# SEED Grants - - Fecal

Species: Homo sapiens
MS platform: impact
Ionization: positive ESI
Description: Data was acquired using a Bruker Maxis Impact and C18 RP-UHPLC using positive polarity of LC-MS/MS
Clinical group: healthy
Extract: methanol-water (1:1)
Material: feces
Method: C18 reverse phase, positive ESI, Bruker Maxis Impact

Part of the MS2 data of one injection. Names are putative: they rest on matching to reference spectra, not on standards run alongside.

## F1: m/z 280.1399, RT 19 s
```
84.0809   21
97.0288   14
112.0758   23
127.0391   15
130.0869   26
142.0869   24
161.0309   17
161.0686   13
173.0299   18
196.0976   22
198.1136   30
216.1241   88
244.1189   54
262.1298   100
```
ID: C11H22NO7+; most likely C11H21NO7 as [M+H]+. No structure assigned. Class: Carboxylic acids and derivatives.
Assigned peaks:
- 84.0809: C5H10N+
- 97.0288: C5H5O2+
- 112.0758: C6H10NO+
- 127.0391: C6H7O3+
- 130.0869: C6H12NO2+
- 142.0869: C7H12NO2+
- 196.0976: C10H14NO3+
- 198.1136: C10H16NO3+
- 216.1241: C10H18NO4+
- 244.1189: C11H18NO5+
- 262.1298: C11H20NO6+
Candidates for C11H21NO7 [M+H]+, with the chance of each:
- N-(1-deoxy-fructopyranos-1-yl)-valine betaine, CC(C)C(NCC1(O)OCC(O)C(O)C1O)C(=O)O, p=0.10
- N-(1-Deoxy-1-fructosyl)valine, CC(C)C(NCC1(O)OC(CO)C(O)C1O)C(=O)O, p=0.09
- CC(C)C(NCC(=O)C(O)C(O)C(O)CO)C(=O)O, p=0.04
- other, p=0.77

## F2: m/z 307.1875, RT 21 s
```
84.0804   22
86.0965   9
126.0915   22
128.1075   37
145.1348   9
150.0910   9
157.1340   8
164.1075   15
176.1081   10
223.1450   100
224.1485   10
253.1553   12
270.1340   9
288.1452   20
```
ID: C13H27N2O6+; most likely C13H26N2O6 as [M+H]+. No structure assigned.
Assigned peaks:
- 84.0804: C5H10N+
- 86.0965: C5H12N+
- 126.0915: C7H12NO+
- 128.1075: C7H14NO+
- 145.1348: C7H17N2O+
- 150.0910: C9H12NO+
- 157.1340: C8H17N2O+
- 164.1075: C10H14NO+
- 176.1081: C11H14NO+
- 223.1450: C12H19N2O2+
- 253.1553: C13H21N2O3+
Candidates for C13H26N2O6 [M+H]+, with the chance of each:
- CC(=O)NCCCCCNCC(=O)C(O)C(O)C(O)CO (in silico), p=0.18
- CC(=O)NCCCCCNCC1(O)OC(CO)C(O)C1O (in silico), p=0.03
- other, p=0.79

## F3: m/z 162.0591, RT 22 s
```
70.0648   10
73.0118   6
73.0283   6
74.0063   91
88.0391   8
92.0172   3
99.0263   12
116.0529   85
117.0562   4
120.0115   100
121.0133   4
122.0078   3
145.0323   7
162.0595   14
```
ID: C6H12NO2S+; most likely C6H11NO2S as [M+H]+. No structure assigned.
Assigned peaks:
- 70.0648: C4H8N+
- 73.0118: C3H5S+
- 73.0283: C3H5O2+
- 74.0063: C2H4NS+
- 88.0391: C3H6NO2+
- 99.0263: C5H7S+
- 116.0529: C5H10NS+
- 120.0115: C3H6NO2S+
- 145.0323: C6H9O2S+
- 162.0595: C6H12NO2S+ precursor
Candidates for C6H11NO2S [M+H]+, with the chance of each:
- S-allyl-L-cysteine, C=CCSCC(N)C(=O)O, p=0.37
- other, p=0.63

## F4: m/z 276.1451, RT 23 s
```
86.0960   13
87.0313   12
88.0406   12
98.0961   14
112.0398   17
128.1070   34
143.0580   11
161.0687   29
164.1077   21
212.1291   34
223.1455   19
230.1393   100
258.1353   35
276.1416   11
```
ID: Composition C12H22NO6+; not identified further. Class: Carboxylic acids and derivatives.
Assigned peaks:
- 86.0960: C5H12N+
- 88.0406: C3H6NO2+
- 98.0961: C6H12N+
- 112.0398: C5H6NO2+
- 128.1070: C7H14NO+
- 164.1077: C10H14NO+
- 212.1291: C11H18NO3+
- 230.1393: C11H20NO4+
- 258.1353: C12H20NO5+
- 276.1416: C12H22NO6+ precursor

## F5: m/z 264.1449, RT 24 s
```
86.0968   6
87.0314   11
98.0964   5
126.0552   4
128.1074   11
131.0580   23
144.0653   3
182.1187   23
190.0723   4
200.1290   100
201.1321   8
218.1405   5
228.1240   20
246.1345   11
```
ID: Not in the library, but it fragments like a known compound (CC(C)(C)C(N)C(=O)OCC(=O)C(O)C(O)C(O)CO) offset by -30.0106 = -CH2O. (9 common, 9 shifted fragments) Likely C11H21NO6, observed as [M+H]+. The link is tentative.
Assigned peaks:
- 86.0968: C5H12N+
- 98.0964: C6H12N+
- 126.0552: C6H8NO2+
- 128.1074: C7H14NO+
- 182.1187: C10H16NO2+
- 200.1290: C10H18NO3+
- 218.1405: C10H20NO4+
- 228.1240: C11H18NO4+
- 246.1345: C11H20NO5+

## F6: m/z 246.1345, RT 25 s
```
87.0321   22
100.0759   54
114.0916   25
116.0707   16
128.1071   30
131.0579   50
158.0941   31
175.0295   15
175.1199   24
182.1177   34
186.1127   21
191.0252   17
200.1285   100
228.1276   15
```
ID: Composition C11H20NO5+; not identified further. Class: Carboxylic acids and derivatives.
Assigned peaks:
- 100.0759: C5H10NO+
- 114.0916: C6H12NO+
- 116.0707: C5H10NO2+
- 128.1071: C7H14NO+
- 182.1177: C10H16NO2+
- 186.1127: C9H16NO3+
- 200.1285: C10H18NO3+

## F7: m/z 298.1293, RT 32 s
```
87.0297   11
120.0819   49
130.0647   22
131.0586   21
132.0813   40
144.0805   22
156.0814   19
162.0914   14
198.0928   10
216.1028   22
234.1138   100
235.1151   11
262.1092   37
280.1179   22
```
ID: C14H20NO6+; most likely C14H19NO6 as [M+H]+. No structure assigned. Class: Carboxylic acids and derivatives.
Assigned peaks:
- 120.0819: C8H10N+
- 130.0647: C9H8N+
- 132.0813: C9H10N+
- 144.0805: C10H10N+
- 156.0814: C11H10N+
- 162.0914: C10H12NO+
- 198.0928: C13H12NO+
- 216.1028: C13H14NO2+
- 234.1138: C13H16NO3+
- 262.1092: C14H16NO4+
- 280.1179: C14H18NO5+
Candidates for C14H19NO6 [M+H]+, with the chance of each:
- O=C(O)C(Cc1ccccc1)NCC1(O)OCC(O)C1O, p=0.28
- O=CC(NC(Cc1ccccc1)C(=O)O)C(O)C(O)CO (in silico), p=0.05
- O=C(O)C(Cc1ccccc1)N=CC(O)C(O)C(O)CO (in silico), p=0.03
- other, p=0.64

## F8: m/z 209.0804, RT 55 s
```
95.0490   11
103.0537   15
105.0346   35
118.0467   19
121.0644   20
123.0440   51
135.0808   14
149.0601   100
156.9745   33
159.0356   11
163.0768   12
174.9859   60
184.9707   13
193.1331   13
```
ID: Composition C11H13O4+; not identified further.
Assigned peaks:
- 95.0490: C6H7O+
- 103.0537: C8H7+
- 105.0346: C7H5O+
- 121.0644: C8H9O+
- 123.0440: C7H7O2+
- 135.0808: C9H11O+
- 149.0601: C9H9O2+
- 163.0768: C10H11O2+

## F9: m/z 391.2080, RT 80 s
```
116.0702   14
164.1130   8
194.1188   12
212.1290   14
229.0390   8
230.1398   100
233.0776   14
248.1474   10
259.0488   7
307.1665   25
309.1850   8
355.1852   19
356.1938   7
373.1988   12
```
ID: C17H31N2O8+; most likely C17H30N2O8 as [M+H]+. No structure assigned. Class: Carboxylic acids and derivatives.
Assigned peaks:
- 116.0702: C5H10NO2+
- 194.1188: C11H16NO2+
- 212.1290: C11H18NO3+
- 230.1398: C11H20NO4+
- 233.0776: C8H13N2O6+
- 248.1474: C11H22NO5+
- 307.1665: C16H23N2O4+
- 309.1850: C16H25N2O4+
- 355.1852: C17H27N2O6+
- 373.1988: C17H29N2O7+
Candidates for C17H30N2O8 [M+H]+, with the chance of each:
- CC(C)CC(NCC(=O)C(O)C(O)C(O)CO)C(=O)N1CCCC1C(=O)O (in silico), p=0.16
- other, p=0.84

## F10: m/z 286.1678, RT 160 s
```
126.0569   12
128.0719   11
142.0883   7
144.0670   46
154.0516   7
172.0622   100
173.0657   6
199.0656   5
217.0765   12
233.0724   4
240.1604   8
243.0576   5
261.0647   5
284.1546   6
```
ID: C14H24NO5+; most likely C14H23NO5 as [M+H]+. No structure assigned. Class: Carboxylic acids and derivatives.
Assigned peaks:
- 126.0569: C6H8NO2+
- 128.0719: C6H10NO2+
- 142.0883: C7H12NO2+
- 144.0670: C6H10NO3+
- 154.0516: C7H8NO3+
- 172.0622: C7H10NO4+
- 240.1604: C13H22NO3+

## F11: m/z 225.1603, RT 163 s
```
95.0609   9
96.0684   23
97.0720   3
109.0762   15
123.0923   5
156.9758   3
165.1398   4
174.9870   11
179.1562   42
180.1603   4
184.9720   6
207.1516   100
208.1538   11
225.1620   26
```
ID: C12H21N2O2+; most likely C12H20N2O2 as [M+H]+. No structure assigned. Class: Fatty Acyls.
Assigned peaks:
- 95.0609: C5H7N2+
- 109.0762: C6H9N2+
- 123.0923: C7H11N2+
- 165.1398: C10H17N2+
- 179.1562: C11H19N2+
- 207.1516: C12H19N2O+
- 225.1620: C12H21N2O2+ precursor
Candidates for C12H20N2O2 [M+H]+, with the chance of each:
- 8-(1-methylimidazol-2-yl)octanoic acid, Cn1ccnc1CCCCCCCC(=O)O, p=0.50
- other, p=0.50

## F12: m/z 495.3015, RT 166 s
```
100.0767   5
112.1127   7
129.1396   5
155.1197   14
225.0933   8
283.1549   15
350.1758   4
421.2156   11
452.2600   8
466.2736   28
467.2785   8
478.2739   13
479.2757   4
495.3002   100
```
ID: C28H39N4O4+; most likely C28H38N4O4 as [M+H]+. No structure assigned.
Assigned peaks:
- 100.0767: C5H10NO+
- 112.1127: C7H14N+
- 129.1396: C7H17N2+
- 155.1197: C8H15N2O+
- 225.0933: C15H13O2+
- 283.1549: C16H19N4O+
- 350.1758: C22H24NO3+
- 421.2156: C25H29N2O4+
- 452.2600: C26H34N3O4+
- 466.2736: C27H36N3O4+
- 478.2739: C28H36N3O4+
- 495.3002: C28H39N4O4+ precursor
Candidates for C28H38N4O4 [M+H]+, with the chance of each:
- O=C1CC2NCCCNCCCCN(CCCN1)C(=O)CCc1ccc(O)c(c1)Oc1ccc2cc1 (in silico), p=0.18
- other, p=0.82

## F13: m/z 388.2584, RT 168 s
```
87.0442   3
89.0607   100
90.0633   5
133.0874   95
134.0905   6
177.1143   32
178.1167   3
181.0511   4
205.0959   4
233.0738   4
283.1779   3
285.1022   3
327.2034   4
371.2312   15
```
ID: C16H34O9, seen as [M+NH4]+; assigned to Octaethylene glycol, OCCOCCOCCOCCOCCOCCOCCOCCO. Class: Organooxygen compounds.
Assigned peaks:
- 89.0607: C4H9O2+
- 133.0874: C6H13O3+
- 177.1143: C8H17O4+
- 327.2034: C14H31O8+
- 371.2312: C16H35O9+
Candidates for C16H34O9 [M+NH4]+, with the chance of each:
- Octaethylene glycol, OCCOCCOCCOCCOCCOCCOCCOCCO, p=0.91
- other, p=0.09

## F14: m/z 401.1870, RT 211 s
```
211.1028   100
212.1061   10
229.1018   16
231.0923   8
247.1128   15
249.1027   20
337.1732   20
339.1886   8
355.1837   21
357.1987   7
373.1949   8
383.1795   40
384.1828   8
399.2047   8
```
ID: Level 4: C22H25FN2O4 | [M+H]+.
Assigned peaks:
- 229.1018: C15H14FO+
- 231.0923: C13H12FN2O+
- 337.1732: C21H22FN2O+
- 339.1886: C21H24FN2O+
- 355.1837: C21H24FN2O2+
- 357.1987: C21H26FN2O2+
- 373.1949: C21H26FN2O3+
- 383.1795: C22H24FN2O3+

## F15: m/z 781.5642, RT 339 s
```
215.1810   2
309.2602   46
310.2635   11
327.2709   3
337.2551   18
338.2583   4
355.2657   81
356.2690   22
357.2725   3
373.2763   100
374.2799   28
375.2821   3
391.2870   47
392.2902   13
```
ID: Composition C48H77O8+; not identified further. Class: Steroids and steroid derivatives.
Assigned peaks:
- 309.2602: C23H33+
- 355.2657: C24H35O2+
- 373.2763: C24H37O3+
- 391.2870: C24H39O4+

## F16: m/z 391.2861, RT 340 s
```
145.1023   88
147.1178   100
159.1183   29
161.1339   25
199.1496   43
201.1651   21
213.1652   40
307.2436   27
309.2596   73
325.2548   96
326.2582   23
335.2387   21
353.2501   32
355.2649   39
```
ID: Tentative: 12-Ketolithocholic acid (C24H38O4, [M+H]+), CC(CCC(=O)O)C1CCC2C3CCC4CC(O)CCC4(C)C3CC(=O)C12C, or a close isomer. Compound class: Steroids and steroid derivatives.
Assigned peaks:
- 145.1023: C11H13+
- 147.1178: C11H15+
- 159.1183: C12H15+
- 161.1339: C12H17+
- 199.1496: C15H19+
- 201.1651: C15H21+
- 213.1652: C16H21+
- 309.2596: C23H33+
- 355.2649: C24H35O2+

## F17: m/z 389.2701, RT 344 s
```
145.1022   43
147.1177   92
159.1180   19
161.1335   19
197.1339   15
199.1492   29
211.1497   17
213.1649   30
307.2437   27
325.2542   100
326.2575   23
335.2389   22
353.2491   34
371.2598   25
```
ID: Composition C24H37O4+; not identified further. Class: Steroids and steroid derivatives.
Assigned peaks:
- 145.1022: C11H13+
- 147.1177: C11H15+
- 159.1180: C12H15+
- 161.1335: C12H17+
- 197.1339: C15H17+
- 199.1492: C15H19+
- 211.1497: C16H19+
- 213.1649: C16H21+
- 307.2437: C23H31+
- 325.2542: C23H33O+
- 335.2389: C24H31O+
- 353.2491: C24H33O2+
- 371.2598: C24H35O3+

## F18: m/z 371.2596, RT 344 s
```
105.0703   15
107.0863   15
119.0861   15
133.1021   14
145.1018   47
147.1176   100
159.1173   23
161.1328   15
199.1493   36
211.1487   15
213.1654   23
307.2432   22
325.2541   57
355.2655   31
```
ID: Composition C24H35O3+; not identified further. Class: Steroids and steroid derivatives.
Assigned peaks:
- 105.0703: C8H9+
- 107.0863: C8H11+
- 119.0861: C9H11+
- 133.1021: C10H13+
- 145.1018: C11H13+
- 147.1176: C11H15+
- 159.1173: C12H15+
- 161.1328: C12H17+
- 199.1493: C15H19+
- 211.1487: C16H19+
- 213.1654: C16H21+
- 307.2432: C23H31+
- 325.2541: C23H33O+

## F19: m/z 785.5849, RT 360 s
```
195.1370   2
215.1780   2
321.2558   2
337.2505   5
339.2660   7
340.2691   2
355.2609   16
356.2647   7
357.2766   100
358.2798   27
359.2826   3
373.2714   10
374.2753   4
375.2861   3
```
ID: Composition C48H81O8+; not identified further. Class: Steroids and steroid derivatives.
Assigned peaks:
- 337.2505: C24H33O+
- 339.2660: C24H35O+
- 355.2609: C24H35O2+
- 357.2766: C24H37O2+
- 373.2714: C24H37O3+
Candidates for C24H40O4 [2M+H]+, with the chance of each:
- Deoxycholic acid, CC(CCC(=O)O)C1CCC2C3CCC4CC(O)CCC4(C)C3CC(O)C12C, p=0.30
- ChenoDeoxyCholic acid, CC(CCC(=O)O)C1CCC2C3C(O)CC4CC(O)CCC4(C)C3CCC12C, p=0.13
- Hyodeoxycholic acid, CC(CCC(=O)O)C1CCC2C3CC(O)C4CC(O)CCC4(C)C3CCC12C, p=0.05
- CC(CCC(=O)O)C1CCC2C3CCC4CC(O)CCC4(C)C3C(O)CC12C, p=0.04
- 1beta,3alpha-Dihydroxy-5beta-cholan-24-oic Acid, CC(CCC(=O)O)C1CCC2C3CCC4CC(O)CC(O)C4(C)C3CCC12C, p=0.03
- other, p=0.45
